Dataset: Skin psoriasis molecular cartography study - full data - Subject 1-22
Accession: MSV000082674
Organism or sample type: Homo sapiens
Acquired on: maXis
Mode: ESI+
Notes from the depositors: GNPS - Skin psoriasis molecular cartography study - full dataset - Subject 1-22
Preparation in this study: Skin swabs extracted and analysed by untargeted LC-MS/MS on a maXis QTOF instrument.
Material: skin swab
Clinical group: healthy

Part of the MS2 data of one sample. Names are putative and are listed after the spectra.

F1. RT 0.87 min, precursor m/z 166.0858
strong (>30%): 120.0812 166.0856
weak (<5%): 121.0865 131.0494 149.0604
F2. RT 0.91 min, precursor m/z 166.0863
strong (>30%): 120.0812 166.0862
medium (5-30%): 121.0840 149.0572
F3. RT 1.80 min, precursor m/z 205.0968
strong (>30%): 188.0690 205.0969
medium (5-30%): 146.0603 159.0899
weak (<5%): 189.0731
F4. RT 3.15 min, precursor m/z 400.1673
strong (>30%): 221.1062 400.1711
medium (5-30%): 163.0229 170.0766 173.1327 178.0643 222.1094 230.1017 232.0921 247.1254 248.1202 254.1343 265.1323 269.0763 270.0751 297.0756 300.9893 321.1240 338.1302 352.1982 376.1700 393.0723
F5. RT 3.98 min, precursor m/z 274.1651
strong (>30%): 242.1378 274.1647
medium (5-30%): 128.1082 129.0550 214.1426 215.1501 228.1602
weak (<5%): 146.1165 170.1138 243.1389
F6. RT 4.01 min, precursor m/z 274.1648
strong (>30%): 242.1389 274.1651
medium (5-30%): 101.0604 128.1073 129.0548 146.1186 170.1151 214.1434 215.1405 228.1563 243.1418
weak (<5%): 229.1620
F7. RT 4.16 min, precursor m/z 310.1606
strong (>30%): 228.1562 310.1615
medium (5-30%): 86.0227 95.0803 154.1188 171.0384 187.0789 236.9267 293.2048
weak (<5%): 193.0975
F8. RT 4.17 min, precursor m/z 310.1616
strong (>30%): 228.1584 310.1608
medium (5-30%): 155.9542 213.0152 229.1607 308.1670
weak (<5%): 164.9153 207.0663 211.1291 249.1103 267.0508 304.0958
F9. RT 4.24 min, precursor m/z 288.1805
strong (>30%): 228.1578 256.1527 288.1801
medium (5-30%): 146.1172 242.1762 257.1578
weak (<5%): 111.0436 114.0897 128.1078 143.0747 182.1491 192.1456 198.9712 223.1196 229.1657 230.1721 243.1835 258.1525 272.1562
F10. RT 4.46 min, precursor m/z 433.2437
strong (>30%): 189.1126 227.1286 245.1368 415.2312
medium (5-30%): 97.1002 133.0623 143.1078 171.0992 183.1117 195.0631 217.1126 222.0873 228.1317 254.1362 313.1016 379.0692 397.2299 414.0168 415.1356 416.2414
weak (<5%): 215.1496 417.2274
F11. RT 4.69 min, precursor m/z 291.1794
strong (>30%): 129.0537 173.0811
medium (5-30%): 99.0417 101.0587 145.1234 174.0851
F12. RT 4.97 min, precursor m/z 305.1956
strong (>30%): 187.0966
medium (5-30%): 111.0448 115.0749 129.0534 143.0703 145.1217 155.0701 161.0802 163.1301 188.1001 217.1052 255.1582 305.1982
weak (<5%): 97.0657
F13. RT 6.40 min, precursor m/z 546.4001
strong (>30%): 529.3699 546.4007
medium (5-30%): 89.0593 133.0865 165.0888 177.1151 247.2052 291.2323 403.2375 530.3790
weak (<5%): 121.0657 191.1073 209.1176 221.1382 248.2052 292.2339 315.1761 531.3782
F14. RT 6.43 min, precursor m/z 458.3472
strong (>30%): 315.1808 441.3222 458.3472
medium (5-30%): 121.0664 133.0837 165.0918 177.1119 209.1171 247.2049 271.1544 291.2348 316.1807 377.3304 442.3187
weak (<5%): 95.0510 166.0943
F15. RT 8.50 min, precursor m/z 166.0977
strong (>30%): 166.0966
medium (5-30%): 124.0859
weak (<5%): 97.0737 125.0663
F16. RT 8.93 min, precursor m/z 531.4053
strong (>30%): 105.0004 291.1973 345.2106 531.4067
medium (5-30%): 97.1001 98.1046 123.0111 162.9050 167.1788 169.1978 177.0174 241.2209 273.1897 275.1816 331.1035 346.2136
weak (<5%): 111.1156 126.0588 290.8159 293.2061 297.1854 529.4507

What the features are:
F1 (166.0858): Phenylalanine, C9H11NO2, [M+H]+, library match (level 2). SMILES NC(Cc1ccccc1)C(=O)O A positional isomer or stereoisomer could give the same spectrum.
Fragment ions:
- 120.0812 C8H10N+ (CH2O2 lost)
- 131.0494 C9H7O+ (H2O + NH3 lost)
- 149.0604 C9H9O2+ (NH3 lost)
- 166.0856 C9H12NO2+ (precursor)
F2 (166.0863): C9H11NO2, seen as [M+H]+; assigned to Phenylalanine, NC(Cc1ccccc1)C(=O)O. Class: Carboxylic acids and derivatives. Confidence 0.93.
Candidates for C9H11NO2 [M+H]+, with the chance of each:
- Phenylalanine, NC(Cc1ccccc1)C(=O)O, p=93%
- something else, p=7%
Fragment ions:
- 120.0812 C8H10N+ phenylalanine immonium
- 166.0862 C9H12NO2+ (precursor)
F3 (205.0968): C11H12N2O2, seen as [M+H]+. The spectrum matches Tryptophan, NC(Cc1c[nH]c2ccccc12)C(=O)O (MSI level 2). Ambiguous: O=C(O)CNCc1c[nH]c2ccccc12 fits too.
Fragment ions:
- 146.0603 C9H8NO+ (C2H5NO lost)
- 188.0690 C11H10NO2+ (NH3 lost)
- 205.0969 C11H13N2O2+ (precursor)
F4 (400.1673): C21H25N3O3S, seen as [M+H]+; assigned to Quetiapine Sulfoxide, [O-][S+]1c2ccccc2N=C(N2CCN(CCOCCO)CC2)c2ccccc21. Confidence 1.00.
Candidates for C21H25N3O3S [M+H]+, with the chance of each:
- Quetiapine Sulfoxide, [O-][S+]1c2ccccc2N=C(N2CCN(CCOCCO)CC2)c2ccccc21, p=100%
- something else, p=0%
Fragment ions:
- 173.1327 C13H17+
- 221.1062 C15H13N2+
- 247.1254 C14H19N2S+
- 248.1202 C13H18N3S+
- 265.1323 C17H17N2O+
- 338.1302 C19H20N3OS+ (C2H6O2 lost)
- 400.1711 C21H26N3O3S+ (precursor)
F5 (274.1651): Ion C13H24NO5+, likely [M+H]+ of C13H23NO5; structure open.
Fragment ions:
- 129.0550 C6H9O3+
- 146.1165 C7H16NO2+
- 214.1426 C11H20NO3+ (C2H4O2 lost)
- 228.1602 C12H22NO3+ (CH2O2 lost)
- 242.1378 C12H20NO4+ (CH4O lost)
- 274.1647 C13H24NO5+ (precursor)
F6 (274.1648): Ion C13H24NO5+, likely [M+H]+ of C13H23NO5; structure open. Confidence 0.96.
Fragment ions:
- 101.0604 C5H9O2+
- 128.1073 C7H14NO+
- 129.0548 C6H9O3+
- 146.1186 C7H16NO2+
- 214.1434 C11H20NO3+ (C2H4O2 lost)
- 242.1389 C12H20NO4+ (CH4O lost)
- 274.1651 C13H24NO5+ (precursor)
F7 (310.1606): Ion C14H25NNaO5+, likely [M+Na]+ of C14H25NO5; structure open. This ion alone may not settle the call.
Fragment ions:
- 86.0227 C3H4NO2+
- 228.1562 C10H23NNaO3+ (C4H2O2 lost)
- 310.1615 C14H25NNaO5+ (precursor)
F8 (310.1616): Ion C14H25NNaO5+, likely [M+Na]+ of C14H25NO5; structure open. This ion alone may not settle the call. Confidence 0.90.
Fragment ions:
- 211.1291 C10H20NaO3+ (C4H5NO2 lost)
- 249.1103 C12H18NaO4+ (C2H7NO lost)
- 310.1608 C14H25NNaO5+ (precursor)
F9 (288.1805): Ion C14H26NO5+, likely [M+H]+ of C14H25NO5; structure open. Confidence 0.96.
Fragment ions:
- 111.0436 C6H7O2+
- 128.1078 C7H14NO+
- 146.1172 C7H16NO2+
- 228.1578 C12H22NO3+ (C2H4O2 lost)
- 242.1762 C13H24NO3+ (CH2O2 lost)
- 256.1527 C13H22NO4+ (CH4O lost)
- 288.1801 C14H26NO5+ (precursor)
F10 (433.2437): Tentative composition C21H37O9+.
Fragment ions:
- 97.1002 C7H13+
- 189.1126 C9H17O4+
- 227.1286 C12H19O4+
- 245.1368 C12H21O5+
- 415.2312 C21H35O8+ (H2O lost)
F11 (291.1794): Ion C14H27O6+, likely [M+H]+ of C14H26O6; structure open.
Fragment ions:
- 101.0587 C5H9O2+
- 129.0537 C6H9O3+
- 145.1234 C8H17O2+
- 173.0811 C8H13O4+
F12 (305.1956): Ion C15H29O6+, likely [M+H]+ of C15H28O6; structure open. Confidence 0.96.
Fragment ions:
- 97.0657 C6H9O+
- 111.0448 C6H7O2+
- 115.0749 C6H11O2+
- 129.0534 C6H9O3+
- 143.0703 C7H11O3+
- 145.1217 C8H17O2+
- 155.0701 C8H11O3+
- 161.0802 C7H13O4+
- 187.0966 C9H15O4+
- 217.1052 C10H17O5+ (C5H12O lost)
- 255.1582 C14H23O4+ (CH6O2 lost)
- 305.1982 C15H29O6+ (precursor)
F13 (546.4001): Ion C29H56NO8+, likely [M+NH4]+ of C29H52O8; structure open. Confidence 0.95.
Candidates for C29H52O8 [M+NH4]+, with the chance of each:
- CCCCCCC(C)(C)c1ccc(OCCOCCOCCOCCOCCOCCOCCO)cc1, p=31%
- CCCCCCCCCc1ccc(OCCOCCOCCOCCOCCOCCOCCO)cc1, p=15%
- CCC(C)CCC(CC)c1ccc(OCCOCCOCCOCCOCCOCCOCCO)cc1, p=5%
- CC(C)CCCCCCc1ccc(OCCOCCOCCOCCOCCOCCOCCO)cc1, p=4%
- something else, p=45%
Fragment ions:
- 121.0657 C8H9O+
- 191.1073 C12H15O2+
- 209.1176 C12H17O3+
- 247.2052 C17H27O+
- 291.2323 C19H31O2+
- 529.3699 C29H53O8+ (NH3 lost)
- 546.4007 C29H56NO8+ (precursor)
F14 (458.3472): Ion C25H48NO6+, likely [M+NH4]+ of C25H44O6; structure open. Confidence 0.95.
Candidates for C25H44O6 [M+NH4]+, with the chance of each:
- CCCCCCC(C)(C)c1ccc(OCCOCCOCCOCCOCCO)cc1, p=50%
- CCCCCCCCCc1ccc(OCCOCCOCCOCCOCCO)cc1, p=6%
- CCC(C)CCC(CC)c1ccc(OCCOCCOCCOCCOCCO)cc1, p=4%
- CCCCCC(C)(CC)c1ccc(OCCOCCOCCOCCOCCO)cc1, p=4%
- something else, p=36%
Fragment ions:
- 165.0918 C10H13O2+
- 209.1171 C12H17O3+
- 247.2049 C17H27O+
- 271.1544 C14H23O5+
- 315.1808 C16H27O6+
- 441.3222 C25H45O6+ (NH3 lost)
- 442.3187 C24H44NO6+ (CH4 lost)
- 458.3472 C25H48NO6+ (precursor)
F15 (166.0977): Ion C8H12N3O+, likely [M+H]+ of C8H11N3O; structure open.
Candidates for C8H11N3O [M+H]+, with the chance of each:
- CC(=O)Nc1cc(C)cc(N)n1 (in silico), p=7%
- CC(=O)Nc1ccc(C)c(N)n1 (in silico), p=3%
- CC(=O)Nc1nc(N)ccc1C (in silico), p=3%
- something else, p=87%
Fragment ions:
- 124.0859 C6H10N3+ (C2H2O lost)
- 166.0966 C8H12N3O+ (precursor)
F16 (531.4053): [M+H]+ of C30H58O5S; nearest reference CCCCCCCCCCCCOC(=O)CCSCCC(=O)OCCCCCCC(O)CCCCC, or a close isomer. The spectrum does not place double bonds or branches.
Fragment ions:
- 97.1001 C7H13+
- 105.0004 C3H5O2S+
- 111.1156 C8H15+
- 123.0111 C3H7O3S+
- 167.1788 C12H23+
- 273.1897 C15H29O2S+
- 345.2106 C18H33O4S+
- 531.4067 C30H59O5S+ (precursor)
